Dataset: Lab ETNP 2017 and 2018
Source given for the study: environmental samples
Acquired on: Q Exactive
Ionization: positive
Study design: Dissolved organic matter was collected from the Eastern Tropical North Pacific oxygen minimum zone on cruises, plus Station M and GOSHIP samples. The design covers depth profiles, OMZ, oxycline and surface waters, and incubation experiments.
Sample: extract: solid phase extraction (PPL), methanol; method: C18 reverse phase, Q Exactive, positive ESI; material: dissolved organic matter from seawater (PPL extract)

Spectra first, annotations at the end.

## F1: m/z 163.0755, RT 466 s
105.0335|100% "C7H5O+ (loss of C3H6O)"
163.0754|25% "precursor"
95.0492|5% "C6H7O+ (loss of C4H4O)"
## F2: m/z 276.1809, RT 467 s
245.1387|100% "C12H21O5+ (loss of CH5N)"
227.1280|26% "C12H19O4+ (loss of CH7NO)"
121.1013|22% "C9H13+"
163.1119|20% "C11H15O+"
139.1119|12% "C9H15O+"
185.1174|9% "C10H17O3+ (loss of C3H9NO2)"
135.1169|9% "C10H15+"
181.1225|9% "C11H17O2+ (loss of C2H9NO3)"
259.1542|9% "C13H23O5+ (loss of NH3)"
191.1069|8% "C12H15O2+ (loss of CH11NO3)"
145.1013|7% "C11H13+"
111.1169|5% "C8H15+"
209.1175|4%
93.0700|4%
81.0701|3%
79.0545|3%
119.0857|3%
149.0961|3%
## F3: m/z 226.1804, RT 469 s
226.1803|100% "precursor"
180.1747|89% "C12H22N+ (loss of CH2O2)"
163.1481|42% "C12H19+ (loss of CH5NO2)"
81.0700|33% "C6H9+"
83.0856|31% "C6H11+"
95.0855|29% "C7H11+"
107.0855|25% "C8H11+"
121.1012|22% "C9H13+"
97.1012|21% "C7H13+"
93.0699|15% "C7H9+"
181.1586|13% "C12H21O+ (loss of CH3NO)"
198.1852|11%
173.1325|10% "C13H17+ (loss of 2 H2O + NH3)"
124.1121|10% "C8H14N+"
208.1695|10% "C13H22NO+ (loss of H2O)"
111.0804|9% "C7H11O+"
97.0648|8% "C6H9O+"
138.1277|8% "C9H16N+ (loss of C4H8O2)"
79.0544|8% "C6H7+"
100.0757|7% "C5H10NO+"
109.1012|7% "C8H13+"
110.0965|7% "C7H12N+"
114.0913|7% "C6H12NO+"
135.1168|6% "C10H15+ (loss of C3H9NO2)"
131.0855|5% "C10H11+ (loss of C3H13NO2)"
125.0961|5% "C8H13O+"
190.1589|5% "C13H20N+ (loss of 2 H2O)"
96.0808|4% "C6H10N+"
## F4: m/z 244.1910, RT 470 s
226.1801|100% "C13H24NO2+ (loss of H2O)"
180.1746|38% "C12H22N+ (loss of CH2O2 + H2O)"
163.1480|19% "C12H19+ (loss of CH7NO3)"
183.1742|15% "C12H23O+ (loss of CH3NO2)"
81.0700|11% "C6H9+"
95.0855|10% "C7H11+"
83.0856|10% "C6H11+"
107.0855|9% "C8H11+"
208.1695|8% "C13H22NO+ (loss of 2 H2O)"
121.1011|8% "C9H13+"
181.1585|7% "C12H21O+ (loss of CH5NO2)"
97.1011|7% "C7H13+"
198.1851|6% "C12H24NO+ (loss of CH2O2)"
173.1324|5% "C13H17+ (loss of H9NO3)"
93.0698|5% "C7H9+"
111.0804|3%
124.1120|3%
109.1012|3%
97.0648|3%
## F5: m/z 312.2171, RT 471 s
259.1695|100% "C17H23O2+ (loss of 2 H2O + NH3)"
277.1802|83% "C17H25O3+ (loss of H2O + NH3)"
121.1012|52% "C9H13+"
241.1589|46% "C17H21O+ (loss of H9NO3)"
133.1012|42% "C10H13+"
213.1639|40% "C16H21+ (loss of CH9NO4)"
231.1747|36% "C16H23O+ (loss of CH7NO3)"
95.0856|34% "C7H11+"
81.0701|32% "C6H9+"
135.1168|31% "C10H15+"
93.0700|30% "C7H9+"
107.0856|28% "C8H11+"
131.0857|28% "C10H11+"
276.1959|25% "C17H26NO2+ (loss of 2 H2O)"
223.1485|24% "C17H19+ (loss of H11NO4)"
145.1013|23% "C11H13+"
161.0962|23% "C11H13O+"
147.1169|21% "C11H15+"
119.0857|21% "C9H11+"
249.1854|19% "C16H25O2+ (loss of CH5NO2)"
175.1118|19%
79.0544|18% "C6H7+"
91.0542|17% "C7H7+"
149.0963|17% "C10H13O+"
123.0806|16% "C8H11O+"
258.1854|16% "C17H24NO+ (loss of 3 H2O)"
105.0700|16% "C8H9+"
157.1014|15% "C12H13+"
## F6: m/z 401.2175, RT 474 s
83.0857|100% "C6H11+"
125.0962|72% "C8H13O+"
97.1013|62% "C7H13+"
175.0967|54% "C8H15O4+"
401.2165|52% "precursor"
189.1122|51% "C9H17O4+"
111.0805|43% "C7H11O+"
227.1279|35% "C12H19O4+"
213.1121|29% "C11H17O4+"
107.0857|20% "C8H11+"
157.0860|18% "C8H13O3+"
139.0753|11% "C8H11O2+"
93.0700|11% "C7H9+"
129.0911|11% "C7H13O2+"
171.1019|10% "C9H15O3+"
79.0545|9% "C6H7+"
121.0649|9% "C8H9O+"
383.2094|9%
81.0702|8% "C6H9+"
135.0805|8% "C9H11O+"
153.0913|7% "C9H13O2+"
95.0857|7% "C7H11+"
201.1129|6% "C10H17O4+"
111.0442|6% "C6H7O2+"
129.0546|5% "C6H9O3+"
91.0548|5% "C7H7+"
89.0602|5% "C4H9O2+"
83.0497|5% "C5H7O+"
## F7: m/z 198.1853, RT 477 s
198.1855|100% "precursor"
163.1483|49% "C12H19+ (loss of H2O + NH3)"
83.0857|44% "C6H11+"
97.1013|31% "C7H13+"
181.1589|30% "C12H21O+ (loss of NH3)"
107.0857|22% "C8H11+ (loss of C4H13NO)"
81.0701|21% "C6H9+"
135.1169|19% "C10H15+ (loss of C2H9NO)"
95.0856|16% "C7H11+"
97.0649|16% "C6H9O+"
121.1014|16% "C9H13+ (loss of C3H11NO)"
100.0758|15% "C5H10NO+ (loss of C7H14)"
114.0915|14% "C6H12NO+ (loss of C6H12)"
111.0806|14% "C7H11O+ (loss of C5H13N)"
93.0700|13% "C7H9+"
152.1436|12% "C10H18N+ (loss of C2H6O)"
109.1012|9% "C8H13+ (loss of C4H11NO)"
125.0963|8% "C8H13O+ (loss of C4H11N)"
86.0602|8% "C4H8NO+"
128.1071|8% "C7H14NO+ (loss of C5H10)"
91.0543|7% "C7H7+"
139.1119|7% "C9H15O+ (loss of C3H9N)"
153.1276|6% "C10H17O+ (loss of C2H7N)"
79.0545|6% "C6H7+"
123.1169|6% "C9H15+ (loss of C3H9NO)"
111.1169|5% "C8H15+ (loss of C4H9NO)"
85.0651|4% "C5H9O+"
142.1232|4% "C8H16NO+ (loss of C4H8)"
## F8: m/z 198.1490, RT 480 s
135.1169|100% "C10H15+ (loss of CH5NO2)"
198.1491|98% "precursor"
152.1436|83% "C10H18N+ (loss of CH2O2)"
107.0857|52% "C8H11+ (loss of C3H9NO2)"
83.0857|45% "C6H11+"
93.0700|42% "C7H9+"
153.1276|41% "C10H17O+ (loss of CH3NO)"
163.1483|40%
97.0649|37% "C6H9O+"
81.0701|36% "C6H9+"
95.0856|28% "C7H11+"
97.1013|24% "C7H13+"
100.0758|23% "C5H10NO+ (loss of C6H10O)"
181.1589|23%
79.0545|22% "C6H7+"
114.0915|22% "C6H12NO+ (loss of C5H8O)"
121.1013|21% "C9H13+ (loss of C2H7NO2)"
111.0805|21% "C7H11O+ (loss of C4H9NO)"
111.1169|20% "C8H15+ (loss of C3H5NO2)"
109.1013|18% "C8H13+ (loss of C3H7NO2)"
170.1542|17% "C10H20NO+ (loss of CO)"
86.0603|14% "C4H8NO+"
163.1120|11% "C11H15O+ (loss of H2O + NH3)"
91.0543|10% "C7H7+"
145.1013|10% "C11H13+ (loss of 2 H2O + NH3)"
180.1381|8% "C11H18NO+ (loss of H2O)"
83.0494|8% "C5H7O+"
128.1071|7% "C7H14NO+ (loss of C4H6O)"
## F9: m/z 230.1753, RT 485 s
198.1490|100% "C11H20NO2+ (loss of CH4O)"
135.1169|38% "C10H15+ (loss of C2H9NO3)"
153.1275|23% "C10H17O+ (loss of C2H7NO2)"
152.1435|18% "C10H18N+ (loss of C2H6O3)"
177.1639|13%
107.0856|11% "C8H11+"
121.1012|10% "C9H13+"
95.0856|10% "C7H11+"
97.0649|9% "C6H9O+"
81.0701|8% "C6H9+"
93.0699|8% "C7H9+"
83.0857|8% "C6H11+"
97.1013|7% "C7H13+"
163.1118|7% "C11H15O+ (loss of CH9NO2)"
170.1541|7% "C10H20NO+ (loss of C2H4O2)"
195.1745|6%
180.1383|5% "C11H18NO+ (loss of CH6O2)"
111.0805|5% "C7H11O+"
111.1169|5% "C8H15+"
109.1013|5% "C8H13+"
79.0544|4%
195.1381|4%
212.2010|3%
145.1013|3%
## F10: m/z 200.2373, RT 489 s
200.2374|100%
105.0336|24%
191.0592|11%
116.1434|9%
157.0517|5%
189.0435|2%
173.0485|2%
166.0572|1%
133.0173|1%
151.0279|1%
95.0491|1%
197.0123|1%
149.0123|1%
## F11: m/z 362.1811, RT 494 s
345.1548|100% "C16H25O8+ (loss of NH3)"
155.0704|57% "C8H11O3+"
173.0810|44% "C8H13O4+"
217.1073|25% "C10H17O5+"
111.0441|10% "C6H7O2+"
76.0396|7%
163.1118|5% "C11H15O+"
83.0493|4%
81.0701|4%
251.2009|4%
121.1013|4%
95.0856|4%
135.1169|4%
109.1013|3%
## F12: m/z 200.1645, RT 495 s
81.0701|100% "C6H9+"
95.0856|99% "C7H11+"
105.0336|61%
147.1169|51% "C11H15+ (loss of 2 H2O + NH3)"
85.0649|45% "C5H9O+"
165.1275|36% "C11H17O+ (loss of H2O + NH3)"
191.0592|28%
183.1382|15% "C11H19O2+ (loss of NH3)"
119.0856|15% "C9H11+ (loss of C2H11NO2)"
123.1169|14% "C9H15+ (loss of C2H7NO2)"
105.0700|13% "C8H9+ (loss of C3H13NO2)"
157.0518|13%
121.1012|13% "C9H13+ (loss of C2H9NO2)"
116.1434|11% "C7H18N+ (loss of C4H4O2)"
91.0543|10% "C7H7+"
137.1326|8% "C10H17+ (loss of CH5NO2)"
97.0648|8% "C6H9O+"
99.0805|8% "C6H11O+"
83.0857|7% "C6H11+"
79.0545|7% "C6H7+"
189.0435|7%
200.1651|6% "precursor"
107.0857|6% "C8H11+ (loss of C3H11NO2)"
173.0486|6%
93.0700|5% "C7H9+"
123.0806|3%
109.0649|3%
## F13: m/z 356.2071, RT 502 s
253.1801|100% "C15H25O3+"
123.1169|70% "C9H15+"
235.1695|58% "C15H23O2+"
310.2016|46% "C17H28NO4+ (loss of CH2O2)"
140.1434|40% "C9H18N+"
81.0701|38% "C6H9+"
76.0396|24% "C2H6NO2+"
84.0810|19% "C5H10N+"
95.0856|16% "C7H11+"
133.1013|12% "C10H13+"
217.1609|12%
90.0551|12% "C3H8NO2+"
109.0649|12% "C7H9O+"
99.0804|11% "C6H11O+"
121.1013|10% "C9H13+"
107.0856|9% "C8H11+"
119.0857|9% "C9H11+"
199.1480|9% "C15H19+"
163.1120|9% "C11H15O+"
127.0754|9% "C7H11O2+"
328.2123|8% "C17H30NO5+ (loss of CO)"
292.1906|8% "C17H26NO3+ (loss of CH2O2 + H2O)"
264.1960|8% "C16H26NO2+ (loss of C2H4O4)"
135.1169|8% "C10H15+"
161.1326|7% "C12H17+"
93.0700|7% "C7H9+"
145.1014|7% "C11H13+"
179.1434|7% "C12H19O+"
## F14: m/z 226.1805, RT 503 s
226.1805|100% "precursor"
127.0755|93% "C7H11O2+ (loss of C6H13N)"
144.1021|62% "C7H14NO2+ (loss of C6H10)"
83.0857|29% "C6H11+"
101.0962|21% "C6H13O+"
100.1121|15% "C6H14N+"
126.0915|13% "C7H12NO+"
208.1697|5% "C13H22NO+ (loss of H2O)"
81.0701|4%
95.0856|3%
## F15: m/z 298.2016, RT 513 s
76.0396|100% "C2H6NO2+"
240.1598|61% "C13H22NO3+ (loss of C3H6O)"
147.1170|59% "C11H15+"
81.0701|57% "C6H9+"
187.1483|55% "C14H19+"
121.1013|50% "C9H13+"
107.0856|48% "C8H11+"
165.1276|45% "C11H17O+"
95.0856|38% "C7H11+"
205.1589|38% "C14H21O+ (loss of C2H7NO3)"
93.0700|31% "C7H9+"
105.0700|27% "C8H9+"
109.1013|23% "C8H13+"
79.0545|23% "C6H7+"
119.0857|22% "C9H11+"
145.1013|22% "C11H13+"
194.1542|21% "C12H20NO+"
133.1013|18% "C10H13+"
91.0543|17% "C7H7+"
131.0856|15% "C10H11+"
177.1640|11% "C13H21+"
223.1699|11% "C14H23O2+ (loss of C2H5NO2)"
280.1905|10% "C16H26NO3+ (loss of H2O)"
85.0649|9% "C5H9O+"
123.1170|9% "C9H15+"
97.0649|8% "C6H9O+"
111.0806|8% "C7H11O+"
135.1170|8% "C10H15+"
## F16: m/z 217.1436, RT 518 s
139.1118|100% "C9H15O+ (loss of C2H6O3)"
121.1012|84% "C9H13+ (loss of C2H8O4)"
217.1435|36% "precursor"
81.0701|25% "C6H9+"
93.0700|23% "C7H9+"
149.0962|20% "C10H13O+ (loss of CH8O3)"
97.1012|18% "C7H13+"
111.1169|15% "C8H15+"
97.0649|13% "C6H9O+"
95.0856|12% "C7H11+"
131.0856|11% "C10H11+ (loss of CH10O4)"
107.0856|10% "C8H11+"
79.0544|9% "C6H7+"
83.0493|6% "C5H7O+"
171.1380|6% "C10H19O2+ (loss of CH2O2)"
167.1068|5% "C10H15O2+ (loss of CH6O2)"
203.1279|4% "C10H19O4+ (loss of CH2)"
185.1173|3% "C10H17O3+ (loss of CH4O)"
## F17: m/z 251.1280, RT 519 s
149.0598|100% "C9H9O2+"
205.1224|91% "C13H17O2+ (loss of CH2O2)"
233.1174|75% "C14H17O3+ (loss of H2O)"
121.0284|14% "C7H5O2+"
251.1258|9% "precursor"
## F18: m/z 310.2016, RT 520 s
90.0551|100% "C3H8NO2+"
310.2022|70% "precursor"
111.0806|44% "C7H11O+"
137.0962|42% "C9H13O+"
83.0493|34% "C5H7O+"
119.0856|30% "C9H11+"
221.1543|29% "C14H21O2+ (loss of C3H7NO2)"
121.1012|18% "C9H13+"
93.0701|17% "C7H9+"
250.1805|17% "C15H24NO2+ (loss of C2H4O2)"
185.1329|15% "C14H17+"
95.0856|15% "C7H11+"
91.0544|14% "C7H7+"
81.0702|14% "C6H9+"
203.1436|14% "C14H19O+"
139.1116|14% "C9H15O+"
133.1013|14% "C10H13+"
109.1014|13% "C8H13+"
165.0912|13% "C10H13O2+"
76.0396|12% "C2H6NO2+"
97.0650|12% "C6H9O+"
278.1756|11% "C16H24NO3+ (loss of CH4O)"
123.0805|11% "C8H11O+"
193.1588|11% "C13H21O+"
107.0856|10% "C8H11+"
125.0600|9% "C7H9O2+"
147.0809|9% "C10H11O+"
109.0649|9% "C7H9O+"
## F19: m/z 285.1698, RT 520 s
249.1485|100% "C15H21O3+ (loss of 2 H2O)"
207.1381|51% "C13H19O2+ (loss of C2H6O3)"
87.0442|41% "C4H7O2+"
285.1691|40% "precursor"
267.1593|33% "C15H23O4+ (loss of H2O)"
171.1169|33% "C13H15+"
76.0396|32%
93.0700|25% "C7H9+"
135.1169|24% "C10H15+"
115.0391|24% "C5H7O3+"
217.1228|24% "C14H17O2+ (loss of CH8O3)"
189.1278|20% "C13H17O+ (loss of C2H8O4)"
153.1276|19% "C10H17O+"
81.0701|19% "C6H9+"
95.0856|17% "C7H11+"
235.1334|17% "C14H19O3+ (loss of CH6O2)"
107.0856|17% "C8H11+"
198.1492|16%
147.1171|16% "C11H15+"
97.0649|14% "C6H9O+"
109.1013|14% "C8H13+"
165.0914|13% "C10H13O2+"
170.1542|12%
79.0545|12% "C6H7+"
123.0806|12% "C8H11O+"
121.1013|11% "C9H13+"
151.0755|10% "C9H11O2+"
83.0857|10% "C6H11+"
## F20: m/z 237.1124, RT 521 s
115.0755|100% "C6H11O2+"
105.0336|69% "C7H5O+"
97.0649|55% "C6H9O+"
163.0755|36% "C10H11O2+ (loss of C3H6O2)"
149.0599|18% "C9H9O2+ (loss of C4H8O2)"
75.0443|9% "C3H7O2+"
219.1380|8%
109.0649|8% "C7H9O+"
95.0493|7% "C6H7O+"
87.0806|6% "C5H11O+"
95.0856|6% "C7H11+"
81.0701|5% "C6H9+"
93.0699|5% "C7H9+"
79.0545|4% "C6H7+"
163.0393|4% "C9H7O3+ (loss of C4H10O)"
133.1011|4%
107.0858|4%
121.0285|4%
109.1013|4%
191.1429|3%
173.1326|3%
121.1012|3%
121.0651|3%
## F21: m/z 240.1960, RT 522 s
240.1961|100% "precursor"
81.0701|94% "C6H9+"
95.0856|62% "C7H11+"
194.1905|59% "C13H24N+ (loss of CH2O2)"
147.1170|58% "C11H15+ (loss of C3H11NO2)"
76.0396|49% "C2H6NO2+"
121.1013|42% "C9H13+"
107.0857|32% "C8H11+"
105.0700|28% "C8H9+"
83.0857|24% "C6H11+"
165.1276|24% "C11H17O+ (loss of C3H9NO)"
93.0700|23% "C7H9+"
194.1537|23% "C12H20NO+ (loss of C2H6O)"
119.0857|23% "C9H11+"
177.1639|22% "C13H21+ (loss of CH5NO2)"
97.1013|20% "C7H13+"
109.1014|20% "C8H13+"
79.0545|19% "C6H7+"
91.0543|16% "C7H7+"
164.0791|16%
97.0648|15% "C6H9O+"
135.1170|15% "C10H15+"
187.1484|15% "C14H19+ (loss of 2 H2O + NH3)"
111.0805|13% "C7H11O+"
138.1279|12% "C9H16N+"
106.0371|12%
105.0337|11% "C7H5O+"
163.1484|11% "C12H19+ (loss of C2H7NO2)"
## F22: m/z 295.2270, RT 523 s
295.2274|100% "precursor"
277.2166|77% "C18H29O2+ (loss of H2O)"
121.1013|67% "C9H13+"
263.1045|51%
93.0700|41% "C7H9+"
107.0857|39% "C8H11+"
81.0701|33% "C6H9+"
163.1119|29% "C11H15O+"
95.0492|28% "C6H7O+"
95.0856|28% "C7H11+"
109.1013|26% "C8H13+"
119.0856|25% "C9H11+"
151.1120|25% "C10H15O+"
79.0544|21% "C6H7+"
133.1012|21% "C10H13+"
135.1169|21% "C10H15+"
99.0806|20% "C6H11O+"
91.0543|19% "C7H7+"
149.0962|19% "C10H13O+"
145.1014|18% "C11H13+"
181.1223|18% "C11H17O2+"
125.0961|17% "C8H13O+"
165.1278|17% "C11H17O+"
109.0650|17% "C7H9O+"
83.0856|17% "C6H11+"
105.0700|17% "C8H9+"
277.1808|15%
97.1013|14% "C7H13+"

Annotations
F1 (163.0755): Likely formula C10H10O2 ([M+H]+, ion C10H11O2+).
Possible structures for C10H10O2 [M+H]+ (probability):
Benzoylacetone, CC(=O)CC(=O)c1ccccc1, p=30%
Allyl benzoate, C=CCOC(=O)c1ccccc1, p=20%
1-(7-methoxycyclohepta-1,3,4,6-tetraen-1-yl)ethanone, COC1=CC=C=CC=C1C(C)=O, p=9%
other, p=41%
F2 (276.1809): The ion is C13H26NO5+. Confidence 1.00.
F3 (226.1804): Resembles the [M+H-H2O]+ spectrum of Brassylic acid (O=C(O)CCCCCCCCCCCC(=O)O, m/z 227.1642); the precursor differs by +HN -O. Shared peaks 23, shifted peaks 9. Ion formula C13H24NO2+. Likely change: O replaced by NH (such as acid to amide). Treat the relationship as a lead only. Possibly an in-source product of F4.
F4 (244.1910): Likely formula C13H25NO3 ([M+H]+, ion C13H26NO3+). Class: Fatty Acyls.
Possible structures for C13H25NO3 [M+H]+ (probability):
13-amino-13-oxotridecanoic acid, NC(=O)CCCCCCCCCCCC(=O)O (in silico), p=21%
other, p=79%
F5 (312.2171): The ion is C17H30NO4+. Confidence 0.99.
F6 (401.2175): Tentative composition C20H33O8+. Confidence 0.70.
F7 (198.1853): The ion is C12H24NO+.
F8 (198.1490): The ion is C11H20NO2+. Confidence 1.00.
F9 (230.1753): Likely formula C12H23NO3 ([M+H]+, ion C12H24NO3+). Class: Fatty Acyls. Confidence 0.99.
F10 (200.2373): No confident match or formula.
F11 (362.1811): The ion is C16H28NO8+. Class: Carboxylic acids and derivatives. Confidence 0.99.
F12 (200.1645): The ion is C11H22NO2+. Confidence 0.96.
F13 (356.2071): The ion is C18H30NO6+. Confidence 0.98.
F14 (226.1805): Likely formula C13H23NO2 ([M+H]+, ion C13H24NO2+).
F15 (298.2016): The ion is C16H28NO4+. Class: Carboxylic acids and derivatives. Confidence 1.00.
F16 (217.1436): [M+H]+, C11H20O4, O=C(CCCCCCCCC(=O)O)OC, 10-Methoxy-10-oxodecanoic acid [level 2]. Class: Hydroxy acids and derivatives.
F17 (251.1280): Likely formula C14H18O4 ([M+H]+, ion C14H19O4+). Confidence 1.00.
Possible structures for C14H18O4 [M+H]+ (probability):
5-(4-ethoxyphenyl)-3-methyl-5-oxopentanoic acid, CCOc1ccc(C(=O)CC(C)CC(=O)O)cc1, p=22%
6-(4-ethoxyphenyl)-6-oxohexanoic acid, CCOc1ccc(C(=O)CCCCC(=O)O)cc1, p=17%
other, p=61%
F18 (310.2016): The ion is C17H28NO4+. Class: Carboxylic acids and derivatives. Confidence 1.00.
F19 (285.1698): The ion is C15H25O5+.
F20 (237.1124): Likely formula C13H16O4 ([M+H]+, ion C13H17O4+). Class: Benzene and substituted derivatives.
F21 (240.1960): The ion is C14H26NO2+.
Possible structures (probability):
14-amino-14-oxotetradecanoic acid, NC(=O)CCCCCCCCCCCCC(=O)O as [M+H-H2O]+ (in silico), p=11%
azacyclopentadecane-2,15-dione, O=C1CCCCCCCCCCCCC(=O)N1 as [M+H]+, p=9%
13-cyanotridecanoic acid, N#CCCCCCCCCCCCCC(=O)O as [M+H]+, p=5%
other, p=75%
F22 (295.2270): The ion is C18H31O3+.
